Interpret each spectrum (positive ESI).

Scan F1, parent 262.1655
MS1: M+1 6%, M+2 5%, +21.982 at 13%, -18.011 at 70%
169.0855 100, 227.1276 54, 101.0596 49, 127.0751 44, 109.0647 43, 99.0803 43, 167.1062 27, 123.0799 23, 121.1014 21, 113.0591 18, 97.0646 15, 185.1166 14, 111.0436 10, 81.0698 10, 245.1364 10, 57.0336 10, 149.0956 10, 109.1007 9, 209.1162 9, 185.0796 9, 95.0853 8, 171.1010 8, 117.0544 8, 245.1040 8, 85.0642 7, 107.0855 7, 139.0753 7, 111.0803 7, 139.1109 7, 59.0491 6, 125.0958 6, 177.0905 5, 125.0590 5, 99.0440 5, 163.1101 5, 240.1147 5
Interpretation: Ion formula C12H24NO5+; adduct and structure open. (p = 1.00). RT = 1.1 min CE 32.
Assigned peaks: m/z 245.1364 C12H21O5+ (NH3 lost); m/z 227.1276 C12H19O4+ (H2O + NH3 lost); m/z 209.1162 C12H17O3+ (2 H2O + NH3 lost); m/z 185.1166 C10H17O3+ (C2H7NO2 lost); m/z 185.0796 C9H13O4+ (C3H11NO lost); m/z 177.0905 C11H13O2+ (CH11NO3 lost); m/z 171.1010 C9H15O3+ (C3H9NO2 lost); m/z 169.0855 C9H13O3+ (C3H11NO2 lost); m/z 167.1062 C10H15O2+ (C2H9NO3 lost); m/z 149.0956 C10H13O+ (C2H11NO4 lost); m/z 139.1109 C9H15O+ (C3H9NO4 lost); m/z 139.0753 C8H11O2+ (C4H13NO3 lost); m/z 127.0751 C7H11O2+ (C5H13NO3 lost); m/z 125.0958 C8H13O+ (C4H11NO4 lost); m/z 125.0590 C7H9O2+ (C5H15NO3 lost); m/z 117.0544 C5H9O3+ (C7H15NO2 lost); m/z 113.0591 C6H9O2+ (C6H15NO3 lost); m/z 111.0803 C7H11O+ (C5H13NO4 lost); m/z 111.0436 C6H7O2+ (C6H17NO3 lost); m/z 109.1007 C8H13+ (C4H11NO5 lost); m/z 109.0647 C7H9O+ (C5H15NO4 lost); m/z 107.0855 C8H11+ (C4H13NO5 lost); m/z 101.0596 C5H9O2+ (C7H15NO3 lost); m/z 99.0803 C6H11O+ (C6H13NO4 lost); m/z 99.0440 C5H7O2+ (C7H17NO3 lost); m/z 97.0646 C6H9O+ (C6H15NO4 lost); m/z 95.0853 C7H11+ (C5H13NO5 lost); m/z 85.0642 C5H9O+ (C7H15NO4 lost); m/z 81.0698 C6H9+ (C6H15NO5 lost); m/z 59.0491 C3H7O+; m/z 57.0336 C3H5O+

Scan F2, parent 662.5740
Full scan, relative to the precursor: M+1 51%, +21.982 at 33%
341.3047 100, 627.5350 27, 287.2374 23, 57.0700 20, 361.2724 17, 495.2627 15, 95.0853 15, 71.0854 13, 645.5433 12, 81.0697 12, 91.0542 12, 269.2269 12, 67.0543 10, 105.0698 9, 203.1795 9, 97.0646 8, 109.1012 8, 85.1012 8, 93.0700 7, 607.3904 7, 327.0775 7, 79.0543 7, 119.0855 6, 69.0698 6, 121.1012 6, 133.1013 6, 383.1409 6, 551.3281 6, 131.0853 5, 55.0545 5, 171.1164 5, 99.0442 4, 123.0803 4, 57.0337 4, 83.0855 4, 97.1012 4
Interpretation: DG 18:0_20:4, C41H72O5, [M+NH4]+; diacylglycerol by its class-specific fragments. RT = 1.1 min CE 32.
Assigned peaks: m/z 645.5433 C41H73O5+ (NH3 lost); m/z 627.5350 C41H71O4+ (H2O + NH3 lost); m/z 361.2724 C23H37O3+; m/z 341.3047 C21H41O3+; m/z 287.2374 C20H31O+; m/z 269.2269 C20H29+; m/z 203.1795 C15H23+; m/z 171.1164 C13H15+; m/z 133.1013 C10H13+; m/z 131.0853 C10H11+; m/z 119.0855 C9H11+; m/z 109.1012 C8H13+; m/z 105.0698 C8H9+; m/z 99.0442 C5H7O2+; m/z 97.1012 C7H13+; m/z 97.0646 C6H9O+; m/z 95.0853 C7H11+; m/z 93.0700 C7H9+; m/z 91.0542 C7H7+; m/z 85.1012 C6H13+; m/z 83.0855 C6H11+; m/z 81.0697 C6H9+; m/z 79.0543 C6H7+; m/z 71.0854 C5H11+; m/z 69.0698 C5H9+; m/z 67.0543 C5H7+; m/z 57.0700 C4H9+; m/z 57.0337 C3H5O+; m/z 55.0545 C4H7+

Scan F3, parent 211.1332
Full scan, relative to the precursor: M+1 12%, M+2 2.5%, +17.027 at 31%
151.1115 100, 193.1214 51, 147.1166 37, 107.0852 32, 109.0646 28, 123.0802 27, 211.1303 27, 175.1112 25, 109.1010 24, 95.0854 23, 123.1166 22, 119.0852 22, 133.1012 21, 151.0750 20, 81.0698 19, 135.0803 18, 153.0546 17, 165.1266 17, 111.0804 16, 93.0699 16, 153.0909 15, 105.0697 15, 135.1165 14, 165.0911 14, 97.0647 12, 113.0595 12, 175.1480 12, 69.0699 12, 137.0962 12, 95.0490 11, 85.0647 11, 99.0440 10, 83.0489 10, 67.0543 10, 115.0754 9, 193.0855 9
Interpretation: Ion formula C12H19O3+; adduct and structure open. (p = 1.00). RT = 1.1 min CE 32.
Assigned peaks: m/z 211.1303 precursor; m/z 193.1214 C12H17O2+ (H2O lost); m/z 175.1112 C12H15O+ (2 H2O lost); m/z 165.1266 C11H17O+ (CH2O2 lost); m/z 165.0911 C10H13O2+ (C2H6O lost); m/z 153.0909 C9H13O2+ (C3H6O lost); m/z 153.0546 C8H9O3+ (C4H10 lost); m/z 151.1115 C10H15O+ (C2H4O2 lost); m/z 151.0750 C9H11O2+ (C3H8O lost); m/z 147.1166 C11H15+ (CH2O2 + H2O lost); m/z 137.0962 C9H13O+ (C3H6O2 lost); m/z 135.1165 C10H15+ (C2H4O3 lost); m/z 135.0803 C9H11O+ (C3H8O2 lost); m/z 133.1012 C10H13+ (C2H6O3 lost); m/z 119.0852 C9H11+ (C3H8O3 lost); m/z 115.0754 C6H11O2+ (C6H8O lost); m/z 113.0595 C6H9O2+ (C6H10O lost); m/z 111.0804 C7H11O+ (C5H8O2 lost); m/z 109.1010 C8H13+ (C4H6O3 lost); m/z 109.0646 C7H9O+ (C5H10O2 lost); m/z 107.0852 C8H11+ (C4H8O3 lost); m/z 105.0697 C8H9+ (C4H10O3 lost); m/z 99.0440 C5H7O2+ (C7H12O lost); m/z 97.0647 C6H9O+ (C6H10O2 lost); m/z 95.0854 C7H11+ (C5H8O3 lost); m/z 95.0490 C6H7O+ (C6H12O2 lost); m/z 93.0699 C7H9+ (C5H10O3 lost); m/z 85.0647 C5H9O+ (C7H10O2 lost); m/z 83.0489 C5H7O+ (C7H12O2 lost); m/z 81.0698 C6H9+ (C6H10O3 lost); m/z 69.0699 C5H9+ (C7H10O3 lost); m/z 67.0543 C5H7+ (C7H12O3 lost)

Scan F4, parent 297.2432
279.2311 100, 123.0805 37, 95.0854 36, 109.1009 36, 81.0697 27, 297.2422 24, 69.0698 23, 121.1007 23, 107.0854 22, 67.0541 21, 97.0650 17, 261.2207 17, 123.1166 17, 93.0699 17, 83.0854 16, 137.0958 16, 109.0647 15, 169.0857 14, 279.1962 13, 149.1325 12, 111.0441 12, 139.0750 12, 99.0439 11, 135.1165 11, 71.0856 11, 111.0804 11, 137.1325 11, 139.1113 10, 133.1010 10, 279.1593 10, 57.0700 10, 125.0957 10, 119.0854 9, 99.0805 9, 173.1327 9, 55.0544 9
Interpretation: Ion formula C18H33O3+; adduct and structure open. (p = 1.00). RT = 1.1 min CE 32.
Assigned peaks: m/z 297.2422 precursor; m/z 279.2311 C18H31O2+ (H2O lost); m/z 261.2207 C18H29O+ (2 H2O lost); m/z 169.0857 C9H13O3+ (C9H20 lost); m/z 149.1325 C11H17+ (C7H16O3 lost); m/z 139.1113 C9H15O+ (C9H18O2 lost); m/z 139.0750 C8H11O2+ (C10H22O lost); m/z 137.1325 C10H17+ (C8H16O3 lost); m/z 137.0958 C9H13O+ (C9H20O2 lost); m/z 135.1165 C10H15+ (C8H18O3 lost); m/z 133.1010 C10H13+ (C8H20O3 lost); m/z 125.0957 C8H13O+ (C10H20O2 lost); m/z 119.0854 C9H11+ (C9H22O3 lost); m/z 111.0804 C7H11O+ (C11H22O2 lost); m/z 111.0441 C6H7O2+ (C12H26O lost); m/z 109.1009 C8H13+ (C10H20O3 lost); m/z 109.0647 C7H9O+ (C11H24O2 lost); m/z 107.0854 C8H11+ (C10H22O3 lost); m/z 99.0805 C6H11O+ (C12H22O2 lost); m/z 99.0439 C5H7O2+ (C13H26O lost); m/z 97.0650 C6H9O+; m/z 95.0854 C7H11+; m/z 93.0699 C7H9+; m/z 83.0854 C6H11+; m/z 81.0697 C6H9+; m/z 71.0856 C5H11+; m/z 69.0698 C5H9+; m/z 67.0541 C5H7+; m/z 57.0700 C4H9+; m/z 55.0544 C4H7+

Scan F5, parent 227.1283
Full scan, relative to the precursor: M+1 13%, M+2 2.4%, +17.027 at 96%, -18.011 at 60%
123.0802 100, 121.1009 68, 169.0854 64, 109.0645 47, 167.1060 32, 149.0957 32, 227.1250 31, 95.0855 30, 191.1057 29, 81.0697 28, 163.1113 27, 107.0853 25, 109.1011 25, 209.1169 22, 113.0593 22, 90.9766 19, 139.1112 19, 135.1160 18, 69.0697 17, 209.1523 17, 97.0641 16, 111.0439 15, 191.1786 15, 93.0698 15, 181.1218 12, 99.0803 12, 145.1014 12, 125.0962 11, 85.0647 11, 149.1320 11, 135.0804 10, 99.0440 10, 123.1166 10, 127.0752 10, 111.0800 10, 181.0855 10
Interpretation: Ion formula C12H19O4+; adduct and structure open. (p = 0.99). RT = 1.1 min CE 32.
Assigned peaks: m/z 227.1250 precursor; m/z 209.1169 C12H17O3+ (H2O lost); m/z 191.1057 C12H15O2+ (2 H2O lost); m/z 181.1218 C11H17O2+ (CH2O2 lost); m/z 181.0855 C10H13O3+ (C2H6O lost); m/z 169.0854 C9H13O3+ (C3H6O lost); m/z 167.1060 C10H15O2+ (C2H4O2 lost); m/z 163.1113 C11H15O+ (CH2O2 + H2O lost); m/z 149.1320 C11H17+ (CH2O4 lost); m/z 149.0957 C10H13O+ (C2H6O3 lost); m/z 145.1014 C11H13+ (CH6O4 lost); m/z 139.1112 C9H15O+ (C3H4O3 lost); m/z 135.1160 C10H15+ (C2H4O4 lost); m/z 135.0804 C9H11O+ (C3H8O3 lost); m/z 127.0752 C7H11O2+ (C5H8O2 lost); m/z 125.0962 C8H13O+ (C4H6O3 lost); m/z 113.0593 C6H9O2+ (C6H10O2 lost); m/z 111.0800 C7H11O+ (C5H8O3 lost); m/z 111.0439 C6H7O2+ (C6H12O2 lost); m/z 109.1011 C8H13+ (C4H6O4 lost); m/z 109.0645 C7H9O+ (C5H10O3 lost); m/z 107.0853 C8H11+ (C4H8O4 lost); m/z 99.0803 C6H11O+ (C6H8O3 lost); m/z 99.0440 C5H7O2+ (C7H12O2 lost); m/z 97.0641 C6H9O+ (C6H10O3 lost); m/z 95.0855 C7H11+ (C5H8O4 lost); m/z 93.0698 C7H9+ (C5H10O4 lost); m/z 85.0647 C5H9O+ (C7H10O3 lost); m/z 81.0697 C6H9+ (C6H10O4 lost); m/z 69.0697 C5H9+ (C7H10O4 lost)

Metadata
Species: Mus musculus
Mass spectrometer: Thermo Q Exactive HF hybrid Orbitrap
Sample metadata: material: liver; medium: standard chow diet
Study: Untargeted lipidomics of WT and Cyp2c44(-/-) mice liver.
